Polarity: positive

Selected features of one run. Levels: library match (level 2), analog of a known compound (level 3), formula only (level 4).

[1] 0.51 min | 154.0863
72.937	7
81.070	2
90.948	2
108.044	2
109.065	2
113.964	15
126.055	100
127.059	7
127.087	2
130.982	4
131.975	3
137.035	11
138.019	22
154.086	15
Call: Composition C8H12NO2+; not identified further.
Peak assignments: 126.055 C6H8NO2+; 154.086 C8H12NO2+ precursor

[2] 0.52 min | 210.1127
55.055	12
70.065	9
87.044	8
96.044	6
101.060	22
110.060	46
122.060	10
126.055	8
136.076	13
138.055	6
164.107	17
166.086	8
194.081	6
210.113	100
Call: Ion C11H16NO3+, likely [M+H]+ of C11H15NO3; structure open.
Peak assignments: 55.055 C4H7+; 70.065 C4H8N+; 87.044 C4H7O2+; 96.044 C5H6NO+; 101.060 C5H9O2+; 110.060 C6H8NO+; 122.060 C7H8NO+; 126.055 C6H8NO2+; 136.076 C8H10NO+; 138.055 C7H8NO2+; 164.107 C10H14NO+; 166.086 C9H12NO2+; 194.081 C10H12NO3+; 210.113 C11H16NO3+ precursor

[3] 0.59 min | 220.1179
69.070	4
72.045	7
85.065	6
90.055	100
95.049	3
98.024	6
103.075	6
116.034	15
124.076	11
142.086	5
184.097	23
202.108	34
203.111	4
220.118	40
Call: [M+H]+ of pantothenic acid (C9H17NO5); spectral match. CC(C)(CO)C(O)C(=O)NCCC(=O)O.
Peak assignments: 69.070 C5H9+; 72.045 C3H6NO+; 85.065 C5H9O+; 90.055 C3H8NO2+; 95.049 C6H7O+; 98.024 C4H4NO2+; 103.075 C5H11O2+ (piece *C(O)C(C)(C)CO); 116.034 C4H6NO3+ (piece *C(=O)NCCC(=O)O); 124.076 C7H10NO+; 142.086 C7H12NO2+; 184.097 C9H14NO3+; 202.108 C9H16NO4+; 220.118 C9H18NO5+ precursor

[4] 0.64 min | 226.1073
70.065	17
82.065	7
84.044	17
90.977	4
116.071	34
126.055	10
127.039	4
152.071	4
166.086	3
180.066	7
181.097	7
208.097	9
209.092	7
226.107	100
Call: Composition C11H16NO4+; not identified further.
Peak assignments: 70.065 C4H8N+; 82.065 C5H8N+; 84.044 C4H6NO+; 116.071 C5H10NO2+; 126.055 C6H8NO2+; 127.039 C6H7O3+; 152.071 C8H10NO2+; 166.086 C9H12NO2+; 180.066 C9H10NO3+; 208.097 C11H14NO3+; 226.107 C11H16NO4+ precursor

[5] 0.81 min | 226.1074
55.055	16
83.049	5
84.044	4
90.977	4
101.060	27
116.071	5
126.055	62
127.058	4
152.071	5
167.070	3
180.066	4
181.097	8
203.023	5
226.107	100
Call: Ion C11H16NO4+, likely [M+H]+ of C11H15NO4; structure open.
Peak assignments: 55.055 C4H7+; 83.049 C5H7O+; 84.044 C4H6NO+; 101.060 C5H9O2+; 116.071 C5H10NO2+; 126.055 C6H8NO2+; 152.071 C8H10NO2+; 167.070 C9H11O3+; 180.066 C9H10NO3+; 226.107 C11H16NO4+ precursor
Candidates for C11H15NO4 [M+H]+, with the chance of each: 5-(3-hydroxy-2-methyl-4-oxo-1-pyridinyl)pentanoic acid, Cc1c(O)c(=O)ccn1CCCCC(=O)O: 0.25; Cc1cc(O)cc(=O)n1CCCCC(=O)O (in silico): 0.04; not listed: 0.71

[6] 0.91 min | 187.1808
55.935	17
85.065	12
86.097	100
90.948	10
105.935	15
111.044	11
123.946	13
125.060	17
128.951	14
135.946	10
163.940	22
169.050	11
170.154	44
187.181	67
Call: Ion C10H23N2O+, likely [M+H]+ of C10H22N2O; structure open. Class: Carboximidic acids and derivatives.
Peak assignments: 85.065 C5H9O+; 86.097 C5H12N+; 170.154 C10H20NO+; 187.181 C10H23N2O+ precursor

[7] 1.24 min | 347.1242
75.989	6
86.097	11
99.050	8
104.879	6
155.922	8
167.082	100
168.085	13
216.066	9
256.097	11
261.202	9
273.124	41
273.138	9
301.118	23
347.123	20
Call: Ion C17H19N2O6+, likely [M+H]+ of C17H18N2O6; structure open.
Peak assignments: 86.097 C5H12N+; 167.082 C8H11N2O2+; 216.066 C12H10NO3+; 256.097 C15H14NO3+; 273.124 C15H17N2O3+; 301.118 C16H17N2O4+; 347.123 C17H19N2O6+ precursor

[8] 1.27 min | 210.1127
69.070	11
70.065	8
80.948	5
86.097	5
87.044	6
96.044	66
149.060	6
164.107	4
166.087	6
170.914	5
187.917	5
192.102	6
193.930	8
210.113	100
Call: Composition C11H16NO3+; not identified further.
Peak assignments: 69.070 C5H9+; 70.065 C4H8N+; 86.097 C5H12N+; 87.044 C4H7O2+; 96.044 C5H6NO+; 149.060 C9H9O2+; 164.107 C10H14NO+; 166.087 C9H12NO2+; 192.102 C11H14NO2+; 210.113 C11H16NO3+ precursor

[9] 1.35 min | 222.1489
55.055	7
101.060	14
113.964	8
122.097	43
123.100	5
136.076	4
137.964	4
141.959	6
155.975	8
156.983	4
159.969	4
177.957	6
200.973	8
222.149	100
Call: Composition C13H20NO2+; not identified further.
Peak assignments: 55.055 C4H7+; 101.060 C5H9O2+; 122.097 C8H12N+; 136.076 C8H10NO+; 222.149 C13H20NO2+ precursor

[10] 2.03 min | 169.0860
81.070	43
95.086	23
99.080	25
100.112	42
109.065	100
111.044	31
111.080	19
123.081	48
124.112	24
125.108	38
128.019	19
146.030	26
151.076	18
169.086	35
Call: Ion C9H13O3+, likely [M+H]+ of C9H12O3; structure open.
Peak assignments: 81.070 C6H9+; 95.086 C7H11+; 99.080 C6H11O+; 109.065 C7H9O+; 111.044 C6H7O2+; 111.080 C7H11O+; 123.081 C8H11O+; 151.076 C9H11O2+; 169.086 C9H13O3+ precursor
Candidates for C9H12O3 [M+H]+, with the chance of each: 3-methyl-2-(3-oxobutyl)-2H-furan-5-one, CC(=O)CCC1OC(=O)C=C1C: 0.08; CC(=O)CCC1=C(C)COC1=O (in silico): 0.04; not listed: 0.88

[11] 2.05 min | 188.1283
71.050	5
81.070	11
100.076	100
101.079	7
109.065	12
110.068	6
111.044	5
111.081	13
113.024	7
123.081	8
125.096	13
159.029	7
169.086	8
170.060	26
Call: Composition C9H18NO3+; not identified further.
Peak assignments: 71.050 C4H7O+; 81.070 C6H9+; 100.076 C5H10NO+; 109.065 C7H9O+; 111.044 C6H7O2+; 111.081 C7H11O+; 123.081 C8H11O+; 125.096 C8H13O+

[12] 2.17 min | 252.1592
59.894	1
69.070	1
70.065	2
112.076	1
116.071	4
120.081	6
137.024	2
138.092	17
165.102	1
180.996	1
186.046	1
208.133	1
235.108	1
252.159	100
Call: Composition C14H22NO3+; not identified further.
Peak assignments: 69.070 C5H9+; 70.065 C4H8N+; 112.076 C6H10NO+; 116.071 C5H10NO2+; 120.081 C8H10N+; 137.024 C7H5O3+; 138.092 C8H12NO+; 208.133 C12H18NO2+; 252.159 C14H22NO3+ precursor
Candidates, with the chance of each: 9-Hydroxyisohexenoylretronecine, CC(C)=CCC(=O)OCC1=CCN2CCC(O)C12 as [M+H]+: 0.23; Retrohoustine, CC(C)C(C)(O)C(=O)OCC1=CCN2CCC(O)C12 as [M+H-H2O]+: 0.04; not listed: 0.73

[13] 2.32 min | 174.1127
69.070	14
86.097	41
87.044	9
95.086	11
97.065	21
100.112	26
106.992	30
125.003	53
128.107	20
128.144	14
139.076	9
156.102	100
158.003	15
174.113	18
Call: Ion C8H16NO3+, likely [M+H]+ of C8H15NO3; structure open.
Peak assignments: 69.070 C5H9+; 86.097 C5H12N+; 87.044 C4H7O2+; 95.086 C7H11+; 97.065 C6H9O+; 100.112 C6H14N+; 128.107 C7H14NO+; 139.076 C8H11O2+; 156.102 C8H14NO2+; 174.113 C8H16NO3+ precursor
Candidates for C8H15NO3 [M+H]+, with the chance of each: N-acetyl-l-leucine, CC(=O)NC(CC(C)C)C(=O)O: 0.08; acetyl (2S,3S)-2-amino-3-methylpentanoate, CCC(C)C(N)C(=O)OC(C)=O: 0.04; N-Acetyl-allo-isoleucine, CCC(C)C(NC(C)=O)C(=O)O: 0.04; N-acetyl-d-norleucine, CCCCC(NC(C)=O)C(=O)O: 0.03; not listed: 0.81

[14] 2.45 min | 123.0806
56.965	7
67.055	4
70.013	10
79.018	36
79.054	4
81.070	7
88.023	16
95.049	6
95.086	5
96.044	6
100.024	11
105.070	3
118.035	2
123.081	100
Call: Ion C8H11O+, likely [M+H]+ of C8H10O; structure open.
Peak assignments: 67.055 C5H7+; 79.018 C5H3O+; 79.054 C6H7+; 81.070 C6H9+; 95.049 C6H7O+; 95.086 C7H11+; 105.070 C8H9+; 123.081 C8H11O+ precursor

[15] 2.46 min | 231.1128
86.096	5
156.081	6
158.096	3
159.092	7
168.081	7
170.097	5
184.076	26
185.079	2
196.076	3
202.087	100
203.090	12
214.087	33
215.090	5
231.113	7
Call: Ion C13H15N2O2+, likely [M+H]+ of C13H14N2O2; structure open.
Peak assignments: 156.081 C11H10N+; 159.092 C10H11N2+; 168.081 C12H10N+; 170.097 C12H12N+; 184.076 C12H10NO+; 202.087 C12H12NO2+; 214.087 C13H12NO2+; 231.113 C13H15N2O2+ precursor
Candidates for C13H14N2O2 [M+H]+, with the chance of each: CC1(C(=O)O)NCCc2c1[nH]c1ccccc21: 0.23; 2-{1H,2H,3H,4H,9H-pyrido[3,4-b]indol-1-yl}acetic acid, O=C(O)CC1NCCc2c1[nH]c1ccccc21: 0.17; CC1NCC(C(=O)O)c2c1[nH]c1ccccc21: 0.12; CC1(C(=O)O)NCCc2[nH]c3ccccc3c21: 0.05; not listed: 0.43

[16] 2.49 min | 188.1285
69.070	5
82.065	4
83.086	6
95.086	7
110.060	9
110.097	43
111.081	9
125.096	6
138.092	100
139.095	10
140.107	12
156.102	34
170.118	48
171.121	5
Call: Ion C9H18NO3+, likely [M+H]+ of C9H17NO3; structure open.
Peak assignments: 69.070 C5H9+; 82.065 C5H8N+; 83.086 C6H11+; 95.086 C7H11+; 110.060 C6H8NO+; 110.097 C7H12N+; 111.081 C7H11O+; 125.096 C8H13O+; 138.092 C8H12NO+; 140.107 C8H14NO+; 156.102 C8H14NO2+; 170.118 C9H16NO2+

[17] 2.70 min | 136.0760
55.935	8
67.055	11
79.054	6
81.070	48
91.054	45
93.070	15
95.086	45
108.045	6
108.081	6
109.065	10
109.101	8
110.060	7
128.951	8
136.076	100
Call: Composition C8H10NO+; not identified further.
Peak assignments: 67.055 C5H7+; 79.054 C6H7+; 81.070 C6H9+; 91.054 C7H7+; 93.070 C7H9+; 108.045 C6H6NO+; 108.081 C7H10N+; 109.065 C7H9O+; 110.060 C6H8NO+; 136.076 C8H10NO+ precursor

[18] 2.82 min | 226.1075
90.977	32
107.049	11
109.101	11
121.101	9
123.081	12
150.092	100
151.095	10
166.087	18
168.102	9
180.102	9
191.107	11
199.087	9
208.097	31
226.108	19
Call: Ion C11H16NO4+, likely [M+H]+ of C11H15NO4; structure open.
Peak assignments: 107.049 C7H7O+; 109.101 C8H13+; 121.101 C9H13+; 123.081 C8H11O+; 150.092 C9H12NO+; 166.087 C9H12NO2+; 168.102 C9H14NO2+; 180.102 C10H14NO2+; 208.097 C11H14NO3+; 226.108 C11H16NO4+ precursor

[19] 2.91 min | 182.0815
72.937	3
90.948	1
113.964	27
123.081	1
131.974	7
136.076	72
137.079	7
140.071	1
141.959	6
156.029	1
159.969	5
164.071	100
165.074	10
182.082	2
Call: Ion C9H12NO3+, likely [M+H]+ of C9H11NO3; structure open.
Peak assignments: 136.076 C8H10NO+; 164.071 C9H10NO2+; 182.082 C9H12NO3+ precursor

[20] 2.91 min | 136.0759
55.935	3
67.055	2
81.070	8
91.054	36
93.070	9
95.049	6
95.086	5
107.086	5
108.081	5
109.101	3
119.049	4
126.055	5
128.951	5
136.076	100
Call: Composition C8H10NO+; not identified further.
Peak assignments: 67.055 C5H7+; 81.070 C6H9+; 91.054 C7H7+; 93.070 C7H9+; 95.049 C6H7O+; 108.081 C7H10N+; 119.049 C8H7O+; 136.076 C8H10NO+ precursor

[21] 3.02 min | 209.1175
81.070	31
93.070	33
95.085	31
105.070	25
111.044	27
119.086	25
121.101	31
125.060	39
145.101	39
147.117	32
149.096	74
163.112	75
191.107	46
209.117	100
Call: Composition C12H17O3+; not identified further.
Peak assignments: 81.070 C6H9+; 93.070 C7H9+; 95.085 C7H11+; 105.070 C8H9+; 111.044 C6H7O2+; 119.086 C9H11+; 121.101 C9H13+; 125.060 C7H9O2+; 145.101 C11H13+; 147.117 C11H15+; 149.096 C10H13O+; 163.112 C11H15O+; 191.107 C12H15O2+; 209.117 C12H17O3+ precursor

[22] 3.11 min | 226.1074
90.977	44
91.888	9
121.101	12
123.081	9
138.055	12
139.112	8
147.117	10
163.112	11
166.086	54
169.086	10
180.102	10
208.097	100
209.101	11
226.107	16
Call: Ion C11H16NO4+, likely [M+H]+ of C11H15NO4; structure open.
Peak assignments: 121.101 C9H13+; 123.081 C8H11O+; 138.055 C7H8NO2+; 139.112 C9H15O+; 166.086 C9H12NO2+; 169.086 C9H13O3+; 180.102 C10H14NO2+; 208.097 C11H14NO3+; 226.107 C11H16NO4+ precursor

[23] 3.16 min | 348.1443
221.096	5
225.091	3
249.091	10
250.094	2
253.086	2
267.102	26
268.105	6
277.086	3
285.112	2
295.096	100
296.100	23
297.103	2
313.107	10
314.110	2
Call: Ion C18H22NO6+, likely [M+NH4]+ of C18H18O6; structure open.
Peak assignments: 221.096 C16H13O+; 249.091 C17H13O2+; 267.102 C17H15O3+; 295.096 C18H15O4+; 313.107 C18H17O5+
Candidates for C18H18O6 [M+NH4]+, with the chance of each: O=C(O)CCc1ccc(O)c(-c2cc(CCC(=O)O)ccc2O)c1: 0.21; 2,2-bis(3-hydroxyphenyl)hexanedioic acid, O=C(O)CCCC(C(=O)O)(c1cccc(O)c1)c1cccc(O)c1: 0.05; not listed: 0.74

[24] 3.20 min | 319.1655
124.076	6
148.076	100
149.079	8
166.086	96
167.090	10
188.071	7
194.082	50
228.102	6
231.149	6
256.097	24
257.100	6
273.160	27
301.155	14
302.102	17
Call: Composition C17H23N2O4+; not identified further.
Peak assignments: 124.076 C7H10NO+; 148.076 C9H10NO+; 166.086 C9H12NO2+; 188.071 C11H10NO2+; 194.082 C10H12NO3+; 228.102 C14H14NO2+; 231.149 C14H19N2O+; 256.097 C15H14NO3+; 273.160 C16H21N2O2+; 301.155 C17H21N2O3+

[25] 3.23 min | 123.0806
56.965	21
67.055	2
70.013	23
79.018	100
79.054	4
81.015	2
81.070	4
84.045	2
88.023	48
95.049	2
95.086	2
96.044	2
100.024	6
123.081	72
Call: Ion C8H11O+, likely [M+H]+ of C8H10O; structure open.
Peak assignments: 79.018 C5H3O+; 123.081 C8H11O+ precursor

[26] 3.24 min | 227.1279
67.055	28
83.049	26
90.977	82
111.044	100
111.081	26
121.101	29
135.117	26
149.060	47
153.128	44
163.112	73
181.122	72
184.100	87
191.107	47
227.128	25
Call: Composition C12H19O4+; not identified further. May be an in-source fragment.
Peak assignments: 67.055 C5H7+; 83.049 C5H7O+; 111.044 C6H7O2+; 111.081 C7H11O+; 121.101 C9H13+; 135.117 C10H15+; 149.060 C9H9O2+; 153.128 C10H17O+; 163.112 C11H15O+; 181.122 C11H17O2+; 191.107 C12H15O2+; 227.128 C12H19O4+ precursor

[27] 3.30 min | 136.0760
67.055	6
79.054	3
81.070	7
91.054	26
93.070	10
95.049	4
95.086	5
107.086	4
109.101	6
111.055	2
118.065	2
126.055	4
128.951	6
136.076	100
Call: Composition C8H10NO+; not identified further.
Peak assignments: 67.055 C5H7+; 79.054 C6H7+; 81.070 C6H9+; 91.054 C7H7+; 93.070 C7H9+; 95.049 C6H7O+; 118.065 C8H8N+; 136.076 C8H10NO+ precursor

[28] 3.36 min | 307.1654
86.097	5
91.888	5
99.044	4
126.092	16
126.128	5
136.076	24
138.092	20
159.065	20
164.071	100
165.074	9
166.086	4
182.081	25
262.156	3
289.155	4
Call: Best ion formula, uncertain: C16H23N2O4+. This ion alone may not settle the call.
Peak assignments: 86.097 C5H12N+; 99.044 C5H7O2+; 126.092 C7H12NO+; 126.128 C8H16N+; 136.076 C8H10NO+; 138.092 C8H12NO+; 159.065 C7H11O4+; 164.071 C9H10NO2+; 166.086 C9H12NO2+; 182.081 C9H12NO3+

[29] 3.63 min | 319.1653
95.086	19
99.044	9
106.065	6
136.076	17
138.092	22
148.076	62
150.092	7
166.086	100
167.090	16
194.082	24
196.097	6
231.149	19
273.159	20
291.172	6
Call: Composition C17H23N2O4+; not identified further.
Peak assignments: 95.086 C7H11+; 99.044 C5H7O2+; 106.065 C7H8N+; 136.076 C8H10NO+; 138.092 C8H12NO+; 148.076 C9H10NO+; 150.092 C9H12NO+; 166.086 C9H12NO2+; 194.082 C10H12NO3+; 196.097 C10H14NO3+; 231.149 C14H19N2O+; 273.159 C16H21N2O2+

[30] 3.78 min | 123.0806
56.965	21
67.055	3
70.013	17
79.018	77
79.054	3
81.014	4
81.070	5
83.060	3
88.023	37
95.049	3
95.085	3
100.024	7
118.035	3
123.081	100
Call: Ion C8H11O+, likely [M+H]+ of C8H10O; structure open.
Peak assignments: 79.018 C5H3O+; 81.070 C6H9+; 95.085 C7H11+; 123.081 C8H11O+ precursor

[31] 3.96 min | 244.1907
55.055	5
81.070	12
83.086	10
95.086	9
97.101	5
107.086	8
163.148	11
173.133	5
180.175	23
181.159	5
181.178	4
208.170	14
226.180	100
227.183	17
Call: Ion C13H26NO3+, likely [M+H]+ of C13H25NO3; structure open.
Peak assignments: 55.055 C4H7+; 81.070 C6H9+; 83.086 C6H11+; 95.086 C7H11+; 97.101 C7H13+; 107.086 C8H11+; 163.148 C12H19+; 173.133 C13H17+; 180.175 C12H22N+; 181.159 C12H21O+; 208.170 C13H22NO+; 226.180 C13H24NO2+
Candidates for C13H25NO3 [M+H]+, with the chance of each: 13-amino-13-oxotridecanoic acid, NC(=O)CCCCCCCCCCCC(=O)O (in silico): 0.21; not listed: 0.79

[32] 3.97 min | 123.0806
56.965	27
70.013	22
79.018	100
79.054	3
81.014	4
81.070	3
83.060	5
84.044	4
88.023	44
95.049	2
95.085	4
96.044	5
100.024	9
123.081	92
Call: Ion C8H11O+, likely [M+H]+ of C8H10O; structure open.
Peak assignments: 79.018 C5H3O+; 123.081 C8H11O+ precursor

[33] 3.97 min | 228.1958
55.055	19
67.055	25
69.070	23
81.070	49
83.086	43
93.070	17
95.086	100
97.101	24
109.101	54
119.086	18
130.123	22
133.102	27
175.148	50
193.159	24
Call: Composition C13H26NO2+; not identified further.
Peak assignments: 55.055 C4H7+; 67.055 C5H7+; 69.070 C5H9+; 81.070 C6H9+; 83.086 C6H11+; 93.070 C7H9+; 95.086 C7H11+; 97.101 C7H13+; 109.101 C8H13+; 119.086 C9H11+; 130.123 C7H16NO+; 133.102 C10H13+; 175.148 C13H19+; 193.159 C13H21O+
